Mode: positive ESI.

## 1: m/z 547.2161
547.2159 1.000 = C26H36NaO11+ (precursor)
529.2054 0.670 = C26H34NaO10+
485.2156 0.319 = C25H34NaO8+
503.2263 0.283 = C25H36NaO9+
511.1944 0.109
163.0395 0.089 = C9H7O3+
421.2966 0.065
287.0372 0.060 = C9H12NaO9+
443.2044 0.058 = C23H32NaO7+
347.2591 0.052 = C22H35O3+
461.2168 0.045
299.1616 0.031 = C17H24NaO3+
271.0429 0.030 = C9H12NaO8+
365.2693 0.029
81.0702 0.022
227.0532 0.022
93.0702 0.019
281.1516 0.018
Call: Likely formula C26H36O11 ([M+Na]+, ion C26H36NaO11+). (p = 0.98). RT = 10.3 min

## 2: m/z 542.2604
85.0287 1.000 = C4H5O2+
91.0544 0.835 = C7H7+
127.0393 0.732 = C6H7O3+
129.0702 0.670 = C10H9+
241.1591 0.659 = C17H21O+
153.0699 0.563 = C12H9+
81.0338 0.554 = C5H5O+
128.0625 0.553 = C10H8+•
109.0287 0.534 = C6H5O2+
155.0860 0.533 = C12H11+
141.0700 0.531 = C11H9+
167.0857 0.525 = C13H11+
105.0702 0.479 = C8H9+
79.0545 0.468 = C6H7+
165.0702 0.454 = C13H9+
115.0545 0.402 = C9H7+
107.0493 0.385 = C7H7O+
93.0701 0.383 = C7H9+
Call: Likely formula C26H36O11 ([M+NH4]+, ion C26H40NO11+). (p = 0.98). RT = 10.3 min

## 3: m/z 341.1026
221.0450 1.000 = C11H9O5+
239.0554 0.288 = C11H11O6+
111.0442 0.185 = C6H7O2+
193.0498 0.131 = C10H9O4+
125.0599 0.071 = C7H9O2+
179.0342 0.060 = C9H7O4+
151.0393 0.054 = C8H7O3+
137.0235 0.052 = C7H5O3+
155.0341 0.049 = C7H7O4+
341.1025 0.046 = C19H17O6+ (precursor)
203.0341 0.037
197.0083 0.034
197.0447 0.030
183.0291 0.025
147.0442 0.024
123.0442 0.023
Call: Likely formula C19H16O6 ([M+H]+, ion C19H17O6+). (p = 0.72). RT = 10.4 min

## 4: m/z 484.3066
200.2376 1.000 = C13H30N+
183.0292 0.697 = C8H7O5+
285.0759 0.403 = C16H13O5+
165.0186 0.209 = C8H5O4+
191.0341 0.031
141.0185 0.028
121.0650 0.025
163.0395 0.022
Call: Best formula C29H41NO5 as [M+H]+; not identified further. RT = 10.4 min

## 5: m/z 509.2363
289.0531 1.000 = C9H14NaO9+
509.2372 0.967 = C24H38NaO10+ (precursor)
491.2268 0.779 = C24H36NaO9+
287.0375 0.710 = C9H12NaO9+
245.0638 0.117 = C8H14NaO7+
243.0482 0.101 = C8H12NaO7+
465.2465 0.072 = C23H38NaO8+
261.1823 0.047 = C15H26NaO2+
203.0531 0.037
163.0398 0.034
81.0701 0.032
447.2361 0.031
95.0854 0.031
333.2043 0.030
93.0698 0.028
465.1760 0.026
147.0443 0.023
449.2145 0.022
Call: Likely formula C24H38O10 ([M+Na]+, ion C24H38NaO10+). (p = 0.95). RT = 10.5 min

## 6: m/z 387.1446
249.0760 1.000 = C13H13O5+
183.0292 0.941 = C8H7O5+
267.0866 0.887 = C13H15O6+
165.0186 0.344 = C8H5O4+
147.0443 0.337 = C9H7O2+
193.0499 0.215 = C10H9O4+
285.0758 0.208 = C16H13O5+
191.0341 0.206 = C10H7O4+
231.0656 0.156 = C13H11O4+
207.0657 0.104 = C11H11O4+
153.0186 0.103 = C7H5O4+
369.1335 0.098 = C21H21O6+
221.0812 0.095 = C12H13O4+
121.0649 0.086 = C8H9O+
119.0494 0.072 = C8H7O+
163.0757 0.065 = C10H11O2+
179.0340 0.059 = C9H7O4+
93.0701 0.051 = C7H9+
Call: The ion is C21H23O7+. (p = 0.96). RT = 10.5 min

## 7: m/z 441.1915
183.0292 1.000 = C8H7O5+
147.0443 0.457 = C9H7O2+
165.0186 0.402 = C8H5O4+
285.0759 0.361 = C16H13O5+
289.1071 0.330 = C16H17O5+
321.1336 0.329 = C17H21O6+
191.0342 0.067 = C10H7O4+
391.1550 0.057 = C24H23O5+
119.0494 0.048 = C8H7O+
141.0185 0.042 = C6H5O4+
271.0965 0.036
441.1857 0.034
197.0448 0.033
219.0294 0.032
409.1662 0.031
179.0342 0.031
153.0186 0.030
91.0543 0.028
Call: Likely formula C25H28O7 ([M+H]+, ion C25H29O7+). (p = 0.91). RT = 10.5 min

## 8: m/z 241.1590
241.1592 1.000 = C17H21O+ (precursor)
85.1014 0.569 = C6H13+
113.0963 0.517 = C7H13O+
129.0701 0.266 = C10H9+
128.0623 0.230 = C10H8+•
95.0857 0.116 = C7H11+
89.0388 0.080 = C7H5+
115.0546 0.076 = C9H7+
171.0808 0.064 = C12H11O+
91.0544 0.059 = C7H7+
157.0651 0.058 = C11H9O+
143.0861 0.056 = C11H11+
141.0702 0.050 = C11H9+
145.0653 0.041 = C10H9O+
79.0545 0.034 = C6H7+
117.0703 0.033 = C9H9+
81.0703 0.031 = C6H9+
93.0701 0.027 = C7H9+
Call: The ion is C17H21O+. (p = 0.99). RT = 10.5 min

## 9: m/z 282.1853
282.1854 1.000 = C19H24NO+ (precursor)
155.0733 0.127 = C11H9N+•
154.0654 0.127 = C11H8N+
168.0810 0.123 = C12H10N+
182.0968 0.096 = C13H12N+
254.1908 0.070 = C18H24N+
170.0967 0.065 = C12H12N+
196.0761 0.050 = C13H10NO+
183.1047 0.031 = C13H13N+•
169.0889 0.026 = C12H11N+•
130.0652 0.024 = C9H8N+
156.0811 0.018 = C11H10N+
197.0836 0.017 = C13H11NO+•
210.0922 0.015 = C14H12NO+
211.0996 0.014 = C14H13NO+•
196.1125 0.012 = C14H14N+
198.0914 0.010 = C13H12NO+
167.0733 0.010
Call: The ion is C19H24NO+. (p = 0.99). RT = 10.5 min

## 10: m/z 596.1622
219.0293 1.000 = C11H7O5+
183.0292 0.762 = C8H7O5+
195.0291 0.666 = C9H7O5+
231.0293 0.637 = C12H7O5+
249.0396 0.578 = C12H9O6+
285.0757 0.500 = C16H13O5+
339.0872 0.419 = C19H15O6+
311.0396 0.375 = C13H11O9+
338.0787 0.363 = C19H14O6+•
431.0982 0.359 = C21H19O10+
191.0341 0.320 = C10H7O4+
165.0185 0.289 = C8H5O4+
153.0185 0.277 = C7H5O4+
297.0756 0.276 = C17H13O5+
351.0871 0.260 = C20H15O6+
218.0215 0.228 = C11H6O5+•
147.0442 0.204 = C9H7O2+
177.0185 0.193 = C9H5O4+
Call: Best ion formula, uncertain: C26H30NO15+. (p = 0.70). RT = 10.5 min

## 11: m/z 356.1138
191.0343 1.000 = C10H7O4+
219.0295 0.364 = C11H7O5+
311.0914 0.166 = C18H15O5+
236.0558 0.159 = C11H10NO5+
195.0292 0.126 = C9H7O5+
339.0872 0.075 = C19H15O6+
163.0394 0.072 = C9H7O3+
147.0445 0.062 = C9H7O2+
209.0449 0.047 = C10H9O5+
183.0293 0.043 = C8H7O5+
109.0287 0.042 = C6H5O2+
237.0399 0.032
135.0443 0.024
184.0325 0.023
Call: The ion is C19H18NO6+. Likely class: Flavonoids. (p = 0.98). RT = 10.6 min

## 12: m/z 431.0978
231.0292 1.000 = C12H7O5+
311.0391 0.908 = C13H11O9+
249.0396 0.517 = C12H9O6+
183.0291 0.480 = C8H7O5+
293.0291 0.410 = C13H9O8+
121.0286 0.379 = C7H5O2+
247.0241 0.265 = C12H7O6+
285.0758 0.220 = C16H13O5+
219.0293 0.201 = C11H7O5+
165.0186 0.196 = C8H5O4+
275.0189 0.184 = C13H7O7+
265.0345 0.180 = C12H9O7+
191.0342 0.173 = C10H7O4+
351.0870 0.172 = C20H15O6+
229.0136 0.154
209.0085 0.141 = C9H5O6+
197.0084 0.129 = C8H5O6+
189.0186 0.127
Call: The ion is C21H19O10+. (p = 0.99). RT = 10.7 min

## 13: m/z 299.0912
179.0343 1.000 = C9H7O4+
197.0448 0.263 = C9H9O5+
299.0912 0.140 = C17H15O5+ (precursor)
115.0544 0.042 = C9H7+
137.0235 0.038
205.0503 0.021
Call: Best ion formula, uncertain: C17H15O5+. (p = 0.51). RT = 10.8 min

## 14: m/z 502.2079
183.0292 1.000 = C8H7O5+
285.0759 0.599 = C16H13O5+
165.0186 0.384 = C8H5O4+
235.0970 0.291 = C13H15O4+
355.1550 0.281 = C21H23O5+
191.0340 0.044 = C10H7O4+
141.0187 0.028
179.0347 0.026
147.0439 0.023
447.3499 0.023
121.0647 0.020
Call: Best ion formula, uncertain: C26H32NO9+. (p = 0.55). RT = 11.1 min

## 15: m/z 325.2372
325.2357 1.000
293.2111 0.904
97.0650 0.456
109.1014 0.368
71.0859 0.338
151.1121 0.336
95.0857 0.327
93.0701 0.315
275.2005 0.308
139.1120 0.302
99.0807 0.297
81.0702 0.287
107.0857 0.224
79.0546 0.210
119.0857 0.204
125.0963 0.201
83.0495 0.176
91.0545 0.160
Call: Not annotated. RT = 11.2 min

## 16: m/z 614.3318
311.2581 1.000 = C19H35O3+
220.0376 0.217 = C7H11NO5P+
81.0702 0.113 = C6H9+
83.0858 0.103 = C6H11+
95.0858 0.091 = C7H11+
188.0922 0.086 = C8H14NO4+
121.1015 0.076 = C9H13+
97.1015 0.072 = C7H13+
286.0687 0.070 = C8H17NO8P+
135.1171 0.066 = C10H15+
93.0701 0.058 = C7H9+
122.0604 0.058 = C7H8NO+
107.0858 0.047 = C8H11+
109.1014 0.043 = C8H13+
268.0583 0.043 = C8H15NO7P+
304.0788 0.042 = C8H19NO9P+
79.0546 0.034
149.1330 0.028
Call: The ion is C27H53NO12P+. Likely class: Glycerophospholipids. (p = 0.97). RT = 11.3 min

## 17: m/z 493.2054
493.2052 1.000 = C23H34NaO10+ (precursor)
449.2155 0.355 = C22H34NaO8+
407.2054 0.106 = C20H32NaO7+
227.0533 0.015 = C8H12NaO6+
245.1512 0.014
431.2050 0.013
185.0423 0.012
137.0456 0.011
81.0702 0.010
109.1012 0.008
389.1953 0.008
93.0701 0.008
289.0530 0.007
Call: Likely formula C23H34O10 ([M+Na]+, ion C23H34NaO10+). (p = 0.97). RT = 11.4 min

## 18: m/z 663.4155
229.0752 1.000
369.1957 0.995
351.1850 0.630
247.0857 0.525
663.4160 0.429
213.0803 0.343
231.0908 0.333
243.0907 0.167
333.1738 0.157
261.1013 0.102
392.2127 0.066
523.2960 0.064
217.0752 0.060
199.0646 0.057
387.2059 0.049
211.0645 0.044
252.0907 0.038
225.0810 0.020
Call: No confident match or formula. RT = 11.4 min

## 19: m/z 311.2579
311.2580 1.000 = C19H35O3+ (precursor)
95.0857 0.536 = C7H11+
81.0702 0.500 = C6H9+
139.1120 0.416 = C9H15O+
109.1014 0.406 = C8H13+
83.0858 0.384 = C6H11+
293.2112 0.382
93.0701 0.328 = C7H9+
121.1014 0.292 = C9H13+
97.1014 0.251 = C7H13+
151.1121 0.236 = C10H15O+
79.0546 0.228 = C6H7+
71.0860 0.209 = C5H11+
107.0857 0.190 = C8H11+
135.1170 0.186 = C10H15+
165.1278 0.174 = C11H17O+
155.1071 0.160 = C9H15O2+
173.1178 0.135
Call: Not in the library, but it fragments like FA 18:1 offset by +27.9949 = +CO. Ion C19H35O3+, neutral C19H34O3. Treat the relationship as a lead only. RT = 11.6 min

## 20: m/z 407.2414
407.2412 1.000 = C21H36NaO6+ (precursor)
389.2308 0.393 = C21H34NaO5+
269.1362 0.106 = C12H22NaO5+
199.0373 0.054
177.0553 0.053 = C10H9O3+
145.0285 0.037 = C9H5O2+
95.0857 0.019 = C7H11+
333.1518 0.018
231.0111 0.017
109.1017 0.013
81.0704 0.009
333.2048 0.008
Call: Likely formula C21H36O6 ([M+Na]+, ion C21H36NaO6+). (p = 0.94). RT = 11.6 min

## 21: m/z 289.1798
289.1800 1.000 = C18H25O3+ (precursor)
159.0809 0.252 = C11H11O+
271.1694 0.186 = C18H23O2+
119.0858 0.106 = C9H11+
233.1543 0.083
91.0544 0.073 = C7H7+
135.0807 0.069 = C9H11O+
79.0546 0.064 = C6H7+
105.0702 0.058 = C8H9+
147.0807 0.054 = C10H11O+
81.0702 0.053 = C6H9+
107.0494 0.049 = C7H7O+
131.0856 0.049 = C10H11+
93.0701 0.043 = C7H9+
107.0856 0.041 = C8H11+
117.0701 0.041 = C9H9+
145.1015 0.040 = C11H13+
145.0651 0.039 = C10H9O+
Call: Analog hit: Prostaglandin A1 | CCCCCC(O)C=CC1C=CC(=O)C1CCCCCCC(=O)O | [M+H-H2O]+ | delta -30.0470 | -C2H6. That gives C18H25O3+. The link is tentative. RT = 11.8 min

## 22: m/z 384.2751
384.2753 1.000 = C21H38NO5+ (precursor)
100.1122 0.479 = C6H14N+
307.2265 0.133 = C19H31O3+
154.1229 0.079 = C9H16NO+
151.1121 0.075 = C10H15O+
275.2009 0.075 = C18H27O2+
95.0493 0.074 = C6H7O+
138.1281 0.063 = C9H16N+
95.0856 0.056 = C7H11+
163.1121 0.055 = C11H15O+
156.1387 0.054 = C9H18NO+
142.1229 0.052 = C8H16NO+
81.0701 0.050 = C6H9+
109.1014 0.050 = C8H13+
139.1120 0.049 = C9H15O+
93.0701 0.047 = C7H9+
186.1491 0.044 = C10H20NO2+
83.0857 0.033 = C6H11+
Call: Best ion formula, uncertain: C21H38NO5+. (p = 0.70). RT = 11.9 min

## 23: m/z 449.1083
219.0294 1.000 = C11H7O5+
183.0291 0.960 = C8H7O5+
231.0293 0.747 = C12H7O5+
249.0397 0.718 = C12H9O6+
195.0292 0.646 = C9H7O5+
285.0759 0.496 = C16H13O5+
338.0788 0.421
191.0342 0.393 = C10H7O4+
339.0873 0.387 = C19H15O6+
165.0185 0.318 = C8H5O4+
121.0286 0.317 = C7H5O2+
351.0871 0.308 = C20H15O6+
153.0186 0.272 = C7H5O4+
297.0755 0.256 = C17H13O5+
311.0397 0.250
147.0442 0.230 = C9H7O2+
177.0186 0.228 = C9H5O4+
218.0215 0.221
Call: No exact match. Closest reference: Hemiphloin, O=C1CC(c2ccc(O)cc2)Oc2cc(O)c(C3OC(CO)C(O)C(O)C3O)c(O)c21 ([M+H]+ 435.1286), shifted by +13.9793 (+O -H2). Likely C21H20O11, observed as [M+H]+. The link is tentative. RT = 11.9 min

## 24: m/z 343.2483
293.2110 1.000 = C18H29O3+
83.0858 0.799 = C6H11+
95.0857 0.737 = C7H11+
81.0701 0.511 = C6H9+
107.0857 0.510 = C8H11+
93.0701 0.504 = C7H9+
109.1013 0.447 = C8H13+
275.2007 0.441 = C18H27O2+
121.1014 0.414 = C9H13+
79.0545 0.400 = C6H7+
125.0962 0.371 = C8H13O+
97.1015 0.305 = C7H13+
173.1177 0.288 = C9H17O3+
119.0859 0.285 = C9H11+
195.1012 0.281
133.1015 0.272 = C10H13+
115.1120 0.270 = C7H15O+
91.0545 0.260 = C7H7+
Call: Likely formula C19H34O5 ([M+H]+, ion C19H35O5+). (p = 0.92). RT = 11.9 min

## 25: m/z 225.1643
225.1644 1.000 = C17H21+ (precursor)
141.0701 0.796 = C11H9+
155.0858 0.789 = C12H11+
153.0702 0.727 = C12H9+
115.0545 0.716 = C9H7+
154.0780 0.539 = C12H10+•
129.0701 0.487 = C10H9+
169.1015 0.413 = C13H13+
128.0623 0.396 = C10H8+•
91.0544 0.344 = C7H7+
167.0859 0.341 = C13H11+
183.1172 0.224 = C14H15+
117.0701 0.183 = C9H9+
105.0701 0.161 = C8H9+
168.0937 0.159 = C13H12+•
79.0546 0.132 = C6H7+
152.0622 0.129
95.0493 0.125
Call: The ion is C17H21+. (p = 1.00). RT = 12.1 min

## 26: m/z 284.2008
284.2011 1.000 = C19H26NO+ (precursor)
157.0890 0.409 = C11H11N+•
156.0812 0.256 = C11H10N+
130.0654 0.198 = C9H8N+
170.0969 0.050 = C12H12N+
256.2067 0.047 = C18H26N+
158.0968 0.032 = C11H12N+
184.0759 0.023 = C12H10NO+
182.0966 0.022 = C13H12N+
242.1908 0.022 = C17H24N+
144.0814 0.021 = C10H10N+
199.0998 0.020
198.0913 0.020 = C13H12NO+
171.1045 0.017
186.0916 0.016
131.0733 0.015
168.0814 0.014
143.0739 0.013
Call: Likely formula C19H25NO ([M+H]+, ion C19H26NO+). (p = 0.94). RT = 12.1 min

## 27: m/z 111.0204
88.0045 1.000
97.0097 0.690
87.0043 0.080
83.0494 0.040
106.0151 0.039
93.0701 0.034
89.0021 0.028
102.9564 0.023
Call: No annotation. RT = 12.1 min

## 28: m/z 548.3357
337.2741 1.000 = C21H37O3+
114.0916 0.261 = C6H12NO+
81.0702 0.206 = C6H9+
95.0857 0.168 = C7H11+
212.0687 0.078 = C6H15NO5P+
109.1014 0.078 = C8H13+
83.0858 0.066 = C6H11+
93.0701 0.060 = C7H9+
79.0546 0.050 = C6H7+
107.0858 0.039
97.1014 0.036
91.0544 0.036
133.1013 0.035
123.1170 0.034
105.0701 0.028
121.1013 0.028
119.0858 0.027
135.1170 0.020
Call: Likely formula C27H50NO8P ([M+H]+, ion C27H51NO8P+). Likely class: Glycerophospholipids. (p = 0.91). RT = 12.3 min.
Candidates for C27H50NO8P [M+H]+, with the chance of each: 0.47 CCCCCC=CCC=CCCCCCCCC(=O)OCC(O)COP(=O)(O)OCCNC(=O)CCC; 0.53 other

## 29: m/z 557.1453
183.0293 1.000 = C8H7O5+
165.0187 0.749 = C8H5O4+
285.0760 0.684 = C16H13O5+
273.0760 0.347 = C15H13O5+
153.0186 0.141 = C7H5O4+
147.0444 0.090 = C9H7O2+
141.0185 0.060 = C6H5O4+
191.0342 0.047 = C10H7O4+
121.0651 0.036
Call: The ion is C31H25O10+. (p = 0.95). RT = 12.3 min

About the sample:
Organism or sample type: Solanum lycopersicum
Instrument: Q Exactive
Study design: Untargeted LC-MS profiling of tomato (Solanum lycopersicum) tissues, seedlings, soil and endophytic fungi (Ampelomyces, Penicillium). The design compares plant parts and seedling stages.
Material: Core
Method: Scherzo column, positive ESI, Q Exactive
Extract: methanol-water (1:1)
Data set: Tomato Endophyte Positive Mode
Accession: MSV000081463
